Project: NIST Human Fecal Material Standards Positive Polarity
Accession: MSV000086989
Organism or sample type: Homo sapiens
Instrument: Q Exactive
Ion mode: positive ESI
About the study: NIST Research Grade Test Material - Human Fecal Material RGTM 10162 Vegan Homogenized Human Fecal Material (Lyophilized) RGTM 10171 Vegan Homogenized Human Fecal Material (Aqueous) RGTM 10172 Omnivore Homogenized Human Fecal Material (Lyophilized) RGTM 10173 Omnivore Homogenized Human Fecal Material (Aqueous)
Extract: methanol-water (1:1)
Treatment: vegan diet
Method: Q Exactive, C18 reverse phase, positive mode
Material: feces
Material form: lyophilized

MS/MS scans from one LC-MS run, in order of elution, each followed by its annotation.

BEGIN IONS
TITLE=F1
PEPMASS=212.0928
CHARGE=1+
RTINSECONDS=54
55.0549 13 C4H7+ (C6H7NO4 lost)
70.0656 23 C4H8N+ (C6H6O4 lost)
72.0813 18 C4H10N+ (C6H4O4 lost)
82.0654 17 C5H8N+ (C5H6O4 lost)
84.0446 20 C4H6NO+ (C6H8O3 lost)
84.0811 11 C5H10N+ (C5H4O4 lost)
86.0603 11 C4H8NO+ (C6H6O3 lost)
86.0967 21
87.0443 11 C4H7O2+ (C6H7NO2 lost)
88.0760 24 C4H10NO+ (C6H4O3 lost)
91.0544 29 C7H7+ (C3H7NO4 lost)
100.0759 16 C5H10NO+ (C5H4O3 lost)
101.0600 12 C5H9O2+ (C5H5NO2 lost)
110.0604 11 C6H8NO+ (C4H6O3 lost)
112.0396 55 C5H6NO2+ (C5H8O2 lost)
120.0449 11 C7H6NO+ (C3H8O3 lost)
126.0554 20 C6H8NO2+ (C4H6O2 lost)
126.0919 11 C7H12NO+ (C3H2O3 lost)
138.0556 41 C7H8NO2+ (C3H6O2 lost)
138.0921 14 C8H12NO+ (C2H2O3 lost)
150.0918 11 C9H12NO+ (CH2O3 lost)
152.0711 13 C8H10NO2+ (C2H4O2 lost)
166.0504 100 C8H8NO3+ (C2H6O lost)
166.0869 43 C9H12NO2+ (CH2O2 lost)
168.0658 19 C8H10NO3+ (C2H4O lost)
168.1024 59 C9H14NO2+ (CO2 lost)
170.9144 13
184.0612 50 C8H10NO4+ (C2H4 lost)
184.0978 11 C9H14NO3+ (CO lost)
193.9309 31
194.0457 12
194.0821 72 C10H12NO3+ (H2O lost)
194.0931 22
194.1185 14
196.0978 32
212.0925 85 C10H14NO4+ (precursor)
END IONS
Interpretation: Ion formula C10H14NO4+; adduct and structure open. (p = 0.99)

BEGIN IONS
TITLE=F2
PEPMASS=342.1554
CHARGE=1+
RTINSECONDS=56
57.0341 5 C3H5O+
59.0497 8 C3H7O+
70.0656 10 C4H8N+
71.0496 14 C4H7O+
72.0812 4
83.0494 7 C5H7O+
84.0811 5 C5H10N+
85.0287 100 C4H5O2+
86.0320 4
86.0968 8 C5H12N+
99.0444 7 C5H7O2+
101.0601 15 C5H9O2+
110.0717 15
111.0444 8 C6H7O2+
116.0710 18 C5H10NO2+
117.0550 3
118.0867 7 C5H12NO2+
119.0497 3
123.0446 6 C7H7O2+
129.0551 7 C6H9O3+
130.0869 3
136.0763 22 C8H10NO+
137.0798 3
147.0448 5 C9H7O2+ (C7H17NO5 lost)
156.0775 6
165.0551 32 C9H9O3+ (C7H15NO4 lost)
166.0585 4
182.0820 29 C9H12NO3+ (C7H12O4 lost)
200.1040 3
210.1246 3
296.1980 4
324.1449 3
END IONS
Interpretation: Ion formula C16H24NO7+; adduct and structure open. (p = 0.97)

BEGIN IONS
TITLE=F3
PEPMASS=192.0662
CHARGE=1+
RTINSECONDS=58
69.0703 1
70.0656 1
72.0813 1
86.0603 3
105.0703 1
107.9603 1
109.0651 1
118.0656 3 C8H8N+ (C2H2O3 lost)
120.0811 4 C8H10N+ (C2O3 lost)
122.0970 1
124.0398 1 C6H6NO2+ (C4H4O lost)
130.0657 2 C9H8N+ (CH2O3 lost)
132.0484 1
133.0325 1
133.0528 1
133.0653 2 C9H9O+ (CHNO2 lost)
134.0606 1
135.0444 1 C8H7O2+ (C2H3NO lost)
136.0626 1
137.0603 2 C8H9O2+ (C2HNO lost)
146.0605 12 C9H8NO+ (CH2O2 lost)
147.0685 14 C9H9NO+•
148.0763 24 C9H10NO+ (CO2 lost)
148.1126 4
149.0601 1
149.0796 2
151.9503 1
156.0485 1
164.0710 1 C9H10NO2+ (CO lost)
170.9146 6
170.9736 2
174.0587 2
174.0666 2
176.1076 2
188.9254 6
192.0662 100 C10H10NO3+ (precursor)
END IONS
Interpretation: Ion formula C10H10NO3+; adduct and structure open. May be an in-source fragment. (p = 0.96)

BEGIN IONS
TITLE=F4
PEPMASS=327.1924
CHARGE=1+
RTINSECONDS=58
55.0548 2 C4H7+
56.0501 2 C3H6N+
70.0656 9 C4H8N+
72.0811 3 C4H10N+
84.0811 4 C5H10N+
86.0604 8 C4H8NO+
86.0967 2 C5H12N+
87.0443 2 C4H7O2+
100.0758 2 C5H10NO+
101.0600 5 C5H9O2+
104.0709 3 C4H10NO2+
109.0764 4 C6H9N2+
110.0716 2
112.0761 7 C6H10NO+
116.0709 2 C5H10NO2+
127.0395 4 C6H7O3+
127.0871 2 C6H11N2O+
138.0918 2 C8H12NO+ (C8H15NO4 lost)
152.0710 1 C8H10NO2+ (C8H17NO3 lost)
155.1184 4 C8H15N2O+ (C8H12O4 lost)
156.0772 2
167.0820 13 C8H11N2O2+ (C8H16O3 lost)
180.1136 2
181.0981 4 C9H13N2O2+ (C7H14O3 lost)
184.1341 1 C10H18NO2+ (C6H9NO3 lost)
185.1292 1 C9H17N2O2+ (C7H10O3 lost)
197.0908 1
201.1241 3 C9H17N2O3+ (C7H10O2 lost)
209.0928 5 C10H13N2O3+ (C6H14O2 lost)
209.1293 12 C11H17N2O2+ (C5H10O3 lost)
210.1325 1
226.1317 3 C11H18N2O3+•
227.1398 6 C11H19N2O3+ (C5H8O2 lost)
266.1502 2
310.1658 3 C16H24NO5+ (NH3 lost)
327.1921 100 C16H27N2O5+ (precursor)
END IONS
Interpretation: Ion C16H27N2O5+, likely [M+H]+ of C16H26N2O5; structure open. (p = 0.80).
Structure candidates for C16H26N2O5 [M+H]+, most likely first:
- CC(C)(C)OC(=O)N1CCCC(C(=O)N2CCCC2C(=O)O)C1 0.43
- not listed 0.57

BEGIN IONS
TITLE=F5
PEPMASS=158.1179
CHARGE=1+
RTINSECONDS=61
72.0812 4
106.9922 6
112.1124 13 C7H14N+ (CH2O2 lost)
113.9641 7
125.0030 4
128.9512 5
132.0813 5
140.1075 100 C8H14NO+ (H2O lost)
141.1108 9
158.1179 36 C8H16NO2+ (precursor)
END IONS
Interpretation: Ion formula C8H16NO2+; adduct and structure open. (p = 1.00)

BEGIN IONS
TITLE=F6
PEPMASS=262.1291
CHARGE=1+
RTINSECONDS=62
69.0704 5 C5H9+ (C6H11NO6 lost)
82.0655 4 C5H8N+ (C6H12O6 lost)
84.0447 6 C4H6NO+ (C7H14O5 lost)
86.0967 100 C5H12N+ (C6H8O6 lost)
87.1001 4
100.0759 86 C5H10NO+ (C6H10O5 lost)
101.0600 6 C5H9O2+ (C6H11NO4 lost)
101.0793 4
109.0288 67 C6H5O2+ (C5H15NO4 lost)
110.0321 4
118.0866 8 C5H12NO2+ (C6H8O4 lost)
126.0555 6 C6H8NO2+ (C5H12O4 lost)
127.0396 4 C6H7O3+ (C5H13NO3 lost)
130.0504 3
132.1025 9 C6H14NO2+ (C5H6O4 lost)
150.0589 9
180.1026 5 C10H14NO2+ (CH6O4 lost)
198.1132 4
208.0975 72 C11H14NO3+ (3 H2O lost)
209.1010 10
216.0330 8
226.1079 15 C11H16NO4+ (2 H2O lost)
235.1080 3
244.1185 12 C11H18NO5+ (H2O lost)
262.1295 12 C11H20NO6+ (precursor)
END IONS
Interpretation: Ion C11H20NO6+, likely [M+H]+ of C11H19NO6; structure open. (p = 0.97).
Structure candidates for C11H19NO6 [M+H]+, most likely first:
- CC(O)(CC(=O)O)CC(=O)NCCCCC(=O)O (in silico) 0.14
- not listed 0.86

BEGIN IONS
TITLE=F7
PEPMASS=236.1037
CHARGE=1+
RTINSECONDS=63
84.0447 7 C4H6NO+ (C7H8N2O2 lost)
87.0443 4 C4H7O2+ (C7H7N3O lost)
100.0759 8 C5H10NO+ (C6H4N2O2 lost)
101.0600 4 C5H9O2+ (C6H5N3O lost)
103.0392 3 C4H7O3+ (C7H7N3 lost)
114.0554 17 C5H8NO2+ (C6H6N2O lost)
118.0866 5
120.0812 9 C8H10N+ (C3H4N2O3 lost)
121.0652 7 C8H9O+ (C3H5N3O2 lost)
137.1079 6 C8H13N2+ (C3HNO3 lost)
142.0504 31 C6H8NO3+ (C5H6N2 lost)
150.0667 8 C7H8N3O+ (C4H6O2 lost)
164.0709 4 C9H10NO2+ (C2H4N2O lost)
166.0867 12 C9H12NO2+ (C2H2N2O lost)
177.0589 2
190.0980 4 C10H12N3O+ (CH2O2 lost)
192.0662 13 C10H10NO3+ (CH4N2 lost)
200.0826 2
218.0929 66 C11H12N3O2+ (H2O lost)
219.0967 7
236.1035 100 C11H14N3O3+ (precursor)
END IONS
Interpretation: Ion C11H14N3O3+, likely [M+H]+ of C11H13N3O3; structure open. (p = 0.73).
Structure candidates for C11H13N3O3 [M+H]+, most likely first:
- 4-[(2-oxo-1,3-dihydrobenzimidazol-5-yl)amino]butanoic acid, O=C(O)CCCNc1ccc2[nH]c(=O)[nH]c2c1 0.17
- not listed 0.83

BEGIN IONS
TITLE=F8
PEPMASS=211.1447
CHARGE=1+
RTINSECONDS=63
55.0548 3 C4H7+ (C7H12N2O2 lost)
70.0655 1 C4H8N+ (C7H11NO2 lost)
83.0493 2 C5H7O+ (C6H12N2O lost)
87.0444 2 C4H7O2+ (C7H12N2 lost)
96.0447 1
101.0600 4 C5H9O2+ (C6H10N2 lost)
111.0920 31 C6H11N2+ (C5H8O2 lost)
112.0760 1 C6H10NO+ (C5H9NO lost)
112.0955 2
120.0446 1
124.0398 1 C6H6NO2+ (C5H13N lost)
126.0555 1
126.0668 1
138.0556 4 C7H8NO2+ (C4H11N lost)
166.0504 7
166.0867 2 C9H12NO2+ (C2H7N lost)
167.0706 1
184.0611 3
187.9174 1
193.9310 3
194.0458 1
194.0824 2
194.0933 8
194.1184 3 C11H16NO2+ (NH3 lost)
211.1448 100 C11H19N2O2+ (precursor)
END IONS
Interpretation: Ion formula C11H19N2O2+; adduct and structure open. (p = 0.94)

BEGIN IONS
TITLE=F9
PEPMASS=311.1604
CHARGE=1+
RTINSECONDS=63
55.0548 16 C4H7+
70.0656 4 C4H8N+
83.0494 5 C5H7O+
101.0600 34 C5H9O2+
111.0556 54 C5H7N2O+
112.0589 4
118.0866 12 C5H12NO2+ (C10H11NO3 lost)
169.1338 2
190.1079 2
193.0980 6 C10H13N2O2+ (C5H10O3 lost)
195.0661 8 C10H11O4+ (C5H12N2O lost)
211.1084 73 C10H15N2O3+ (C5H8O2 lost)
212.1120 9
311.1606 100 C15H23N2O5+ (precursor)
END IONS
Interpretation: Ion formula probably C15H23N2O5+. This ion alone may not settle the call. (p = 0.63)

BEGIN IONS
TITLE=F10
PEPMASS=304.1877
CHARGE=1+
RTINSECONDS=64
70.0657 11 C4H8N+
72.0812 18 C4H10N+
74.0604 27 C3H8NO+
83.0608 8 C4H7N2+
84.0448 6 C4H6NO+
84.0811 16 C5H10N+
86.0967 39 C5H12N+
100.0759 52 C5H10NO+
101.0601 7 C5H9O2+
101.0714 7 C4H9N2O+
105.0703 9 C8H9+ (C5H17N3O5 lost)
110.0606 9 C6H8NO+ (C7H18N2O4 lost)
116.0709 13 C5H10NO2+ (C8H16N2O3 lost)
122.0717 25 C6H8N3+ (C7H18O5 lost)
123.0421 7
123.0794 17 C6H9N3+•
127.0870 12 C6H11N2O+ (C7H15NO4 lost)
129.1028 31 C6H13N2O+ (C7H13NO4 lost)
130.0658 11 C9H8N+ (C4H18N2O5 lost)
132.1024 28 C6H14NO2+ (C7H12N2O3 lost)
136.0766 10 C8H10NO+ (C5H16N2O4 lost)
144.0814 13 C10H10N+ (C3H16N2O5 lost)
145.0977 100 C6H13N2O2+ (C7H13NO3 lost)
146.0816 16 C6H12NO3+ (C7H14N2O2 lost)
146.1182 14 C7H16NO2+ (C6H10N2O3 lost)
150.0589 15
155.0820 7 C7H11N2O2+ (C6H15NO3 lost)
173.0926 56 C7H13N2O3+ (C6H13NO2 lost)
187.0874 8 C11H11N2O+ (C2H15NO4 lost)
187.1449 11 C9H19N2O2+ (C4H7NO3 lost)
205.0960 7
233.1508 9 C10H21N2O4+ (C3H5NO lost)
243.1348 8 C11H19N2O4+ (C2H7NO lost)
259.1665 7 C12H23N2O4+ (CH3NO lost)
277.0278 19
287.9963 7
END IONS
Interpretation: Ion C13H26N3O5+, likely [M+H]+ of C13H25N3O5; structure open. (p = 0.95).
Structure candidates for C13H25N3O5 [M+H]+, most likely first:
- Thr-Ala-Ile, CCC(C)C(NC(=O)C(C)NC(=O)C(N)C(C)O)C(=O)O 0.08
- Thr-Ala-Leu, CC(C)CC(NC(=O)C(C)NC(=O)C(N)C(C)O)C(=O)O 0.05
- Ala-Thr-Ile, CCC(C)C(NC(=O)C(NC(=O)C(C)N)C(C)O)C(=O)O 0.03
- not listed 0.84

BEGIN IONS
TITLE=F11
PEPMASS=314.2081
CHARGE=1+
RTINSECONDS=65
55.0548 3 C4H7+
70.0656 12 C4H8N+
72.0812 16 C4H10N+
81.0702 2
83.0606 2
84.0811 4 C5H10N+
86.0967 4 C5H12N+
87.0443 2 C4H7O2+
95.0606 9 C5H7N2+
100.0759 3 C5H10NO+
101.0600 5 C5H9O2+
110.0717 50 C5H8N3+
111.0557 2 C5H7N2O+
111.0749 3
112.0873 7 C5H10N3+
116.0710 26 C5H10NO2+ (C10H18N2O2 lost)
126.0918 2 C7H12NO+ (C8H16N2O3 lost)
141.1280 2
152.1076 4 C9H14NO+ (C6H14N2O3 lost)
156.0771 18 C6H10N3O2+ (C9H18O2 lost)
157.0976 4 C7H13N2O2+ (C8H15NO2 lost)
170.1181 3 C9H16NO2+ (C6H12N2O2 lost)
171.1496 12 C9H19N2O+ (C6H9NO3 lost)
173.1290 5 C8H17N2O2+ (C7H11NO2 lost)
185.0929 2
195.1140 2
199.1447 4 C10H19N2O2+ (C5H9NO2 lost)
229.1552 4 C11H21N2O3+ (C4H7NO lost)
251.1762 5 C14H23N2O2+ (CH5NO2 lost)
268.2025 30 C14H26N3O2+ (CH2O2 lost)
269.1864 3 C14H25N2O3+ (CH3NO lost)
269.2063 5
270.2180 3 C14H28N3O2+ (CO2 lost)
279.1708 2
297.1816 2
314.2082 100 C15H28N3O4+ (precursor)
END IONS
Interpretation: Ion formula C15H28N3O4+; adduct and structure open. (p = 0.99)

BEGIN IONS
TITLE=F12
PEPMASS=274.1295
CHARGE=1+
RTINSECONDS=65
55.0548 10 C4H7+
70.0656 11 C4H8N+
72.0812 11 C4H10N+
84.0448 5 C4H6NO+ (C8H14O5 lost)
84.0811 10 C5H10N+ (C7H10O6 lost)
86.0967 29 C5H12N+ (C7H8O6 lost)
96.0446 6 C5H6NO+ (C7H14O5 lost)
100.0759 12 C5H10NO+ (C7H10O5 lost)
101.0600 22 C5H9O2+ (C7H11NO4 lost)
112.0760 6 C6H10NO+ (C6H10O5 lost)
115.0870 10
116.0711 10 C5H10NO2+ (C7H10O4 lost)
123.0446 7 C7H7O2+ (C5H13NO4 lost)
128.0710 16 C6H10NO2+ (C6H10O4 lost)
129.1028 9
132.1025 7 C6H14NO2+ (C6H6O4 lost)
138.0919 5 C8H12NO+ (C4H8O5 lost)
143.0821 8
156.0660 5 C7H10NO3+ (C5H10O3 lost)
156.1023 9 C8H14NO2+ (C4H6O4 lost)
157.1340 20
166.0868 5 C9H12NO2+ (C3H8O4 lost)
184.0977 6 C9H14NO3+ (C3H6O3 lost)
192.1392 5
196.0978 13 C10H14NO3+ (C2H6O3 lost)
212.0930 8 C10H14NO4+ (C2H6O2 lost)
213.1002 5 C10H15NO4+•
214.1080 6 C10H16NO4+ (C2H4O2 lost)
217.1057 7
228.1241 5 C11H18NO4+ (CH2O2 lost)
230.1032 6 C10H16NO5+ (C2H4O lost)
232.1187 6 C10H18NO5+ (C2H2O lost)
238.1080 10 C12H16NO4+ (2 H2O lost)
255.1349 6
256.1187 35 C12H18NO5+ (H2O lost)
274.1295 100 C12H20NO6+ (precursor)
END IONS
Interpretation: Ion formula probably C12H20NO6+. (p = 0.81)

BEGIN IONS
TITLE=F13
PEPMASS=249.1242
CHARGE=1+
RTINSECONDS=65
55.0548 18 C4H7+ (C9H10N2O3 lost)
70.0656 7 C4H8N+ (C9H9NO3 lost)
83.0494 8 C5H7O+ (C8H10N2O2 lost)
84.0811 9 C5H10N+ (C8H7NO3 lost)
85.0651 11 C5H9O+ (C8H8N2O2 lost)
86.0965 5 C5H12N+ (C8H5NO3 lost)
100.0759 13 C5H10NO+ (C8H7NO2 lost)
101.0600 37 C5H9O2+ (C8H8N2O lost)
102.0552 10 C4H8NO2+ (C9H9NO lost)
105.0008 10
112.0761 7 C6H10NO+ (C7H7NO2 lost)
120.0812 27 C8H10N+ (C5H7NO3 lost)
130.0324 5
130.0869 6 C6H12NO2+ (C7H5NO lost)
132.0814 23 C9H10N+ (C4H7NO3 lost)
138.0532 11
146.0603 7 C9H8NO+ (C4H9NO2 lost)
146.0969 8 C10H12N+ (C3H5NO3 lost)
148.0432 7
149.1078 41 C9H13N2+ (C4H4O3 lost)
150.0556 6 C8H8NO2+ (C5H9NO lost)
150.1113 7
154.0844 5
170.1180 7
177.0223 11
178.0869 100 C10H12NO2+ (C3H5NO lost)
179.0903 10
184.1340 9
186.1134 14
188.0714 11 C11H10NO2+ (C2H7NO lost)
194.0491 5
203.1183 5 C12H15N2O+ (CH2O2 lost)
204.1237 7
230.1394 8
231.1138 16 C13H15N2O2+ (H2O lost)
249.1241 58 C13H17N2O3+ (precursor)
END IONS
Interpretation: Ion formula C13H17N2O3+; adduct and structure open. (p = 0.90)

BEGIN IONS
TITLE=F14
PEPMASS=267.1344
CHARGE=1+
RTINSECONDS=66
55.0548 12 C4H7+
59.0496 4 C3H7O+
70.0655 4 C4H8N+ (C9H11NO4 lost)
72.0811 5 C4H10N+ (C9H9NO4 lost)
74.0604 26 C3H8NO+ (C10H11NO3 lost)
83.0494 4 C5H7O+ (C8H12N2O3 lost)
101.0600 21 C5H9O2+ (C8H10N2O2 lost)
103.0392 14 C4H7O3+ (C9H12N2O lost)
111.9846 4
113.9641 10
114.0918 42 C6H12NO+ (C7H7NO3 lost)
118.0867 7 C5H12NO2+ (C8H7NO2 lost)
120.0813 16 C8H10N+ (C5H9NO4 lost)
122.0717 14
123.0748 3
125.0714 5 C6H9N2O+ (C7H10O3 lost)
146.0929 4
149.0602 6 C9H9O2+ (C4H10N2O2 lost)
151.0756 8 C9H11O2+ (C4H8N2O2 lost)
151.0871 8 C8H11N2O+ (C5H8O3 lost)
166.0866 19 C9H12NO2+ (C4H7NO2 lost)
167.0820 45 C8H11N2O2+ (C5H8O2 lost)
168.0853 4
169.0976 5 C8H13N2O2+ (C5H6O2 lost)
176.1075 9 C11H14NO+ (C2H5NO3 lost)
180.1024 5 C10H14NO2+ (C3H5NO2 lost)
192.1023 4 C11H14NO2+ (C2H5NO2 lost)
204.1023 9 C12H14NO2+ (CH5NO2 lost)
221.1287 5 C12H17N2O2+ (CH2O2 lost)
222.1132 9 C12H16NO3+ (CH3NO lost)
249.1241 7 C13H17N2O3+ (H2O lost)
250.1073 4 C13H16NO4+ (NH3 lost)
251.1399 12
251.1756 6
255.0620 5
267.1342 100 C13H19N2O4+ (precursor)
END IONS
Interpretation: Ion formula C13H19N2O4+; adduct and structure open. (p = 0.96)

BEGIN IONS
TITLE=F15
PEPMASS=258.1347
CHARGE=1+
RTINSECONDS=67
55.0549 18 C4H7+
70.0656 38 C4H8N+ (C8H12O5 lost)
72.0812 36 C4H10N+ (C8H10O5 lost)
84.0811 25 C5H10N+ (C7H10O5 lost)
85.0651 15 C5H9O+ (C7H11NO4 lost)
86.0967 47 C5H12N+ (C7H8O5 lost)
96.0446 27 C5H6NO+ (C7H14O4 lost)
98.0603 21 C5H8NO+ (C7H12O4 lost)
100.0760 31 C5H10NO+ (C7H10O4 lost)
101.0600 34 C5H9O2+ (C7H11NO3 lost)
109.0288 20 C6H5O2+ (C6H15NO3 lost)
112.0761 15 C6H10NO+ (C6H10O4 lost)
114.0555 15 C5H8NO2+ (C7H12O3 lost)
116.0711 38 C5H10NO2+ (C7H10O3 lost)
126.0918 26 C7H12NO+ (C5H8O4 lost)
128.0712 26 C6H10NO2+ (C6H10O3 lost)
129.1027 18
130.0869 14 C6H12NO2+ (C6H8O3 lost)
138.0380 15
143.1187 18
166.0868 16 C9H12NO2+ (C3H8O3 lost)
168.1024 27 C9H14NO2+ (C3H6O3 lost)
174.1127 16 C8H16NO3+ (C4H4O2 lost)
184.0976 14 C9H14NO3+ (C3H6O2 lost)
194.1186 14 C11H16NO2+ (CH2O2 + H2O lost)
196.0978 64 C10H14NO3+ (C2H6O2 lost)
200.0926 15 C9H14NO4+ (C3H6O lost)
212.1288 22 C11H18NO3+ (CH2O2 lost)
214.1080 49 C10H16NO4+ (C2H4O lost)
218.1026 14 C9H16NO5+ (C3H4 lost)
224.0924 62 C11H14NO4+ (CH6O lost)
229.1554 19
239.0858 16
240.1239 56 C12H18NO4+ (H2O lost)
242.1027 15 C11H16NO5+ (CH4 lost)
258.1346 100 C12H20NO5+ (precursor)
END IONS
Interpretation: Ion C12H20NO5+, likely [M+H]+ of C12H19NO5; structure open. (p = 0.93)

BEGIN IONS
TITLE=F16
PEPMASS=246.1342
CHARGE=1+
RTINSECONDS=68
70.0655 11 C4H8N+ (C7H12O5 lost)
72.0812 16 C4H10N+ (C7H10O5 lost)
84.0810 14 C5H10N+ (C6H10O5 lost)
85.0650 36 C5H9O+ (C6H11NO4 lost)
86.0603 15 C4H8NO+ (C7H12O4 lost)
86.0967 31 C5H12N+ (C6H8O5 lost)
87.0444 11 C4H7O2+ (C7H13NO3 lost)
100.0759 91 C5H10NO+ (C6H10O4 lost)
101.0601 30 C5H9O2+ (C6H11NO3 lost)
112.0761 21 C6H10NO+ (C5H10O4 lost)
124.0874 51
126.0918 26 C7H12NO+ (C4H8O4 lost)
127.0396 11 C6H7O3+ (C5H13NO2 lost)
130.0867 31 C6H12NO2+ (C5H8O3 lost)
134.0815 12 C5H12NO3+ (C6H8O2 lost)
152.0711 52 C8H10NO2+ (C3H10O3 lost)
156.1024 11 C8H14NO2+ (C3H6O3 lost)
166.0865 11 C9H12NO2+ (C2H8O3 lost)
168.1024 44 C9H14NO2+ (C2H6O3 lost)
170.0817 15 C8H12NO3+ (C3H8O2 lost)
172.0609 31 C7H10NO4+ (C4H10O lost)
182.1183 13 C10H16NO2+ (CH2O2 + H2O lost)
183.1138 19
184.0976 15 C9H14NO3+ (C2H6O2 lost)
184.1341 20 C10H18NO2+ (CH2O3 lost)
186.1132 100 C9H16NO3+ (C2H4O2 lost)
188.0714 15
199.1085 16
200.0746 21
200.1289 31 C10H18NO3+ (CH2O2 lost)
201.1032 20
204.1237 24 C9H18NO4+ (C2H2O lost)
219.1135 17
228.1239 29 C11H18NO4+ (H2O lost)
230.1393 22
246.1343 41 C11H20NO5+ (precursor)
END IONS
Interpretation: Ion C11H20NO5+, likely [M+H]+ of C11H19NO5; structure open. Likely class: Carboxylic acids and derivatives. (p = 0.96)

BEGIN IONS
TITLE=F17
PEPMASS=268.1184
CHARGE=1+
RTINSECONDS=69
55.0548 14 C4H7+
74.0605 13 C3H8NO+ (C10H10O4 lost)
87.0443 11 C4H7O2+ (C9H11NO3 lost)
89.0600 10 C4H9O2+ (C9H9NO3 lost)
101.0600 29 C5H9O2+ (C8H9NO3 lost)
103.0393 21 C4H7O3+ (C9H11NO2 lost)
114.0918 23 C6H12NO+ (C7H6O4 lost)
118.0867 10 C5H12NO2+ (C8H6O3 lost)
120.0813 9 C8H10N+ (C5H8O5 lost)
133.0867 8 C6H13O3+ (C7H5NO2 lost)
134.0970 23 C9H12N+ (C4H6O5 lost)
146.0922 12
151.0760 8 C9H11O2+ (C4H7NO3 lost)
151.0870 18
158.0967 11 C11H12N+ (C2H6O5 lost)
162.0917 15 C10H12NO+ (C3H6O4 lost)
164.1073 10 C10H14NO+ (C3H4O4 lost)
166.0867 9 C9H12NO2+ (C4H6O3 lost)
167.0820 22
169.0975 13
176.1076 100 C11H14NO+ (C2H4O4 lost)
177.1109 11
180.1025 21 C10H14NO2+ (C3H4O3 lost)
192.1027 52 C11H14NO2+ (C2H4O3 lost)
204.1027 97 C12H14NO2+ (CH2O2 + H2O lost)
205.1059 15
207.1230 8
209.1292 23
210.1132 11 C11H16NO3+ (C2H2O2 lost)
222.1131 53 C12H16NO3+ (CH2O2 lost)
226.1553 9
240.1235 13 C12H18NO4+ (CO lost)
250.1080 12 C13H16NO4+ (H2O lost)
251.1394 26
253.1285 9
268.1176 14 C13H18NO5+ (precursor)
END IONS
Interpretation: Ion formula C13H18NO5+; adduct and structure open. (p = 0.99)

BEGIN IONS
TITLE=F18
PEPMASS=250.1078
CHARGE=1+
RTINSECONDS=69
55.0549 18 C4H7+ (C9H9NO4 lost)
70.0656 7 C4H8N+ (C9H8O4 lost)
83.0494 7 C5H7O+ (C8H9NO3 lost)
84.0810 6 C5H10N+ (C8H6O4 lost)
86.0967 8 C5H12N+ (C8H4O4 lost)
95.0494 10 C6H7O+ (C7H9NO3 lost)
101.0601 26 C5H9O2+ (C8H7NO2 lost)
105.0009 5
120.0812 10 C8H10N+ (C5H6O4 lost)
122.0604 5 C7H8NO+ (C6H8O3 lost)
132.0814 7 C9H10N+ (C4H6O4 lost)
134.0969 42 C9H12N+ (C4H4O4 lost)
135.1002 6
138.0532 20
148.1127 6 C10H14N+ (C3H2O4 lost)
149.1078 9
150.0554 9 C8H8NO2+ (C5H8O2 lost)
152.0710 18 C8H10NO2+ (C5H6O2 lost)
154.0844 8
155.0708 9 C8H11O3+ (C5H5NO lost)
158.0969 24 C11H12N+ (C2H4O4 lost)
159.1003 5
163.1234 7
176.1076 83 C11H14NO+ (C2H2O3 lost)
177.1110 12
178.0869 26 C10H12NO2+ (C3H4O2 lost)
179.0901 11
188.0713 6 C11H10NO2+ (C2H6O2 lost)
193.1342 7
197.0816 6 C10H13O4+ (C3H3N lost)
204.1025 100 C12H14NO2+ (CH2O2 lost)
205.1061 14
215.0922 9
222.1132 12 C12H16NO3+ (CO lost)
232.0612 5
250.1078 32 C13H16NO4+ (precursor)
END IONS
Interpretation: Ion formula C13H16NO4+; adduct and structure open. (p = 0.98)
